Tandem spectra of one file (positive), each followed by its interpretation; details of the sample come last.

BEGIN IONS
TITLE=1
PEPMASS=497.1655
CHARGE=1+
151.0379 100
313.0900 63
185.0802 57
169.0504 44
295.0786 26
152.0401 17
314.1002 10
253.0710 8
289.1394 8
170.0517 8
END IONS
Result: Likely formula C23H28O12 ([M+H]+, ion C23H29O12+). Observed at 3.3 min.
Chance of each structure for C23H28O12 [M+H]+: COc1cc(C(=O)OCC2OC(Oc3cc(OC)c(OC)c(OC)c3)C(O)C(O)C2O)ccc1O: 0.44; not listed: 0.56
Assigned peaks: 313.0900 C14H17O8+; 295.0786 C14H15O7+; 253.0710 C12H13O6+; 185.0802 C9H13O4+; 169.0504 C8H9O4+; 151.0379 C8H7O3+

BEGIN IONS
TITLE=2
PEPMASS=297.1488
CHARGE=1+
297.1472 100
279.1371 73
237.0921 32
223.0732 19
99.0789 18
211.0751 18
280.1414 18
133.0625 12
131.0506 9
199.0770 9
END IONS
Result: The ion is C19H21O3+. Observed at 3.3 min.
Assigned peaks: 297.1472 C19H21O3+ (precursor); 279.1371 C19H19O2+; 237.0921 C16H13O2+; 223.0732 C15H11O2+; 211.0751 C14H11O2+

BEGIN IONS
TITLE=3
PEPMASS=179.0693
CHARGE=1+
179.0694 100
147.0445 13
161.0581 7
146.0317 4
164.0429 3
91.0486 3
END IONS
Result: Likely formula C10H10O3 ([M+H]+, ion C10H11O3+). Observed at 3.0 min.
Chance of each structure for C10H10O3 [M+H]+: Coniferyl aldehyde, COc1cc(C=CC=O)ccc1O: 0.09; 3-(3-hydroxy-4-methoxyphenyl)prop-2-enal, COc1ccc(C=CC=O)cc1O: 0.06; 6-hydroxy-5-methoxy-2,3-dihydroinden-1-one, COc1cc2c(cc1O)C(=O)CC2: 0.03; not listed: 0.82
Assigned peaks: 179.0694 C10H11O3+ (precursor); 161.0581 C10H9O2+; 147.0445 C9H7O2+

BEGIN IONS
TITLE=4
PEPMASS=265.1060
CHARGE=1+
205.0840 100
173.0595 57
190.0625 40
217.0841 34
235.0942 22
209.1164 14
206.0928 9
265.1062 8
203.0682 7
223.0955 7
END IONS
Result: The ion is C14H17O5+. Observed at 3.1 min.
Assigned peaks: 265.1062 C14H17O5+ (precursor); 235.0942 C13H15O4+; 223.0955 C12H15O4+; 217.0841 C13H13O3+; 209.1164 C12H17O3+; 205.0840 C12H13O3+; 173.0595 C11H9O2+

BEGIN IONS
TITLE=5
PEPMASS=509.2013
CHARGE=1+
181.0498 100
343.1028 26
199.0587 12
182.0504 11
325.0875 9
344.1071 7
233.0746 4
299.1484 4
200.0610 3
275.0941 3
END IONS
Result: Likely formula C25H32O11 ([M+H]+, ion C25H33O11+). Observed at 3.3 min.
Assigned peaks: 343.1028 C15H19O9+; 199.0587 C9H11O5+; 181.0498 C9H9O4+

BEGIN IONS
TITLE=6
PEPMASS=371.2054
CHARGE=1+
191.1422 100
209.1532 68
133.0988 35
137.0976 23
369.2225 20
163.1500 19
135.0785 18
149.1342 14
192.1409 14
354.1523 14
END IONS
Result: The ion is C19H31O7+. Observed at 3.0 min.
Assigned peaks: 209.1532 C13H21O2+; 191.1422 C13H19O+

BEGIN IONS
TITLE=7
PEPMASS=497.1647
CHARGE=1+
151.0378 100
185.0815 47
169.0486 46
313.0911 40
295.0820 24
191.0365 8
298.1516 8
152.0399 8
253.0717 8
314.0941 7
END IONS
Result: Likely formula C23H28O12 ([M+H]+, ion C23H29O12+). Observed at 3.3 min.
Chance of each structure for C23H28O12 [M+H]+: COc1cc(C(=O)OCC2OC(Oc3cc(OC)c(OC)c(OC)c3)C(O)C(O)C2O)ccc1O: 0.44; not listed: 0.56
Assigned peaks: 313.0911 C14H17O8+; 295.0820 C14H15O7+; 253.0717 C12H13O6+; 185.0815 C9H13O4+; 169.0486 C8H9O4+; 151.0378 C8H7O3+

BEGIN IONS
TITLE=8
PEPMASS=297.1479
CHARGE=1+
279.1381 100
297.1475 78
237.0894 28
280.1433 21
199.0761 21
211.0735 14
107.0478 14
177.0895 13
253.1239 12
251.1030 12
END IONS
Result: The ion is C19H21O3+. Observed at 3.3 min.
Assigned peaks: 297.1475 C19H21O3+ (precursor); 279.1381 C19H19O2+; 253.1239 C17H17O2+; 237.0894 C16H13O2+; 211.0735 C14H11O2+; 199.0761 C13H11O2+; 177.0895 C11H13O2+; 107.0478 C7H7O+

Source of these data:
Mass spectrometer: maXis
Run type: blank
Project: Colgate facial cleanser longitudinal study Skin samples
